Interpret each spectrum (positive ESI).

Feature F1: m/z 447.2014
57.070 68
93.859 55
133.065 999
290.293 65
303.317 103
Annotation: Ion formula C24H31O8+; adduct and structure open. Confidence 0.94. RT 4.8 min.
Peak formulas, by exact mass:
- 133.065 C9H9O+
- 57.070 C4H9+

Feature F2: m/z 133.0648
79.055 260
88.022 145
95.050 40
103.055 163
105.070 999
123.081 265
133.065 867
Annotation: Ion formula C9H9O+; adduct and structure open. May be an in-source fragment. Confidence 1.00. RT 4.9 min.
Peak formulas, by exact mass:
- 133.065 C9H9O+ precursor
- 105.070 C8H9+ (loss of CO)
- 103.055 C8H7+ (loss of CH2O)
- 95.050 C6H7O+ (loss of C3H2)
- 79.055 C6H7+ (loss of C3H2O)

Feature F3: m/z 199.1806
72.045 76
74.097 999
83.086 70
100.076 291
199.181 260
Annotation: C11H23N2O+; most likely C11H22N2O as [M+H]+. No structure assigned. Class: Organic carbonic acids and derivatives. Confidence 0.96. RT 4.8 min.
Ranked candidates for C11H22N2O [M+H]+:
- 3-cyclohexyl-1,1-diethylurea, CCN(CC)C(=O)NC1CCCCC1: 20%
- not listed: 80%
Peak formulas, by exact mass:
- 199.181 C11H23N2O+ precursor
- 100.076 C5H10NO+ (loss of C6H13N)
- 83.086 C6H11+ (loss of C5H12N2O)
- 74.097 C4H12N+ (loss of C7H11NO)
- 72.045 C3H6NO+ (loss of C8H17N)

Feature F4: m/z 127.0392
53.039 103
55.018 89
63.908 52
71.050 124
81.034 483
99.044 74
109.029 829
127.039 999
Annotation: Ion formula C6H7O3+; adduct and structure open. Confidence 1.00. RT 4.8 min.
Peak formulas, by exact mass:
- 127.039 C6H7O3+ precursor
- 109.029 C6H5O2+ (loss of H2O)
- 99.044 C5H7O2+ (loss of CO)
- 81.034 C5H5O+ (loss of CH2O2)
- 71.050 C4H7O+ (loss of C2O2)
- 55.018 C3H3O+ (loss of C3H4O2)
- 53.039 C4H5+ (loss of C2H2O3)

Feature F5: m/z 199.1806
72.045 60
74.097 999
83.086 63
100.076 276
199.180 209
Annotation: C11H23N2O+; most likely C11H22N2O as [M+H]+. No structure assigned. Class: Organic carbonic acids and derivatives. Confidence 0.96. RT 4.8 min.
Ranked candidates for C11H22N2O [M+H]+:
- 3-cyclohexyl-1,1-diethylurea, CCN(CC)C(=O)NC1CCCCC1: 20%
- not listed: 80%
Peak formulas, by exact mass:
- 199.180 C11H23N2O+ precursor
- 100.076 C5H10NO+ (loss of C6H13N)
- 83.086 C6H11+ (loss of C5H12N2O)
- 74.097 C4H12N+ (loss of C7H11NO)
- 72.045 C3H6NO+ (loss of C8H17N)

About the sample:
Organisms in the study include: Botrytis cinerea, Bacillus subtilis
Mass spectrometer: Q Exactive HF
Study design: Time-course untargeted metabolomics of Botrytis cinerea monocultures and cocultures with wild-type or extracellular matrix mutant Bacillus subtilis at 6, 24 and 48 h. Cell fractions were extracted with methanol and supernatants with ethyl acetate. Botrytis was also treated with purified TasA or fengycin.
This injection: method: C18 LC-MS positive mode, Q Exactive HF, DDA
Study: Botrytis-Bacillus - Interaction
Repository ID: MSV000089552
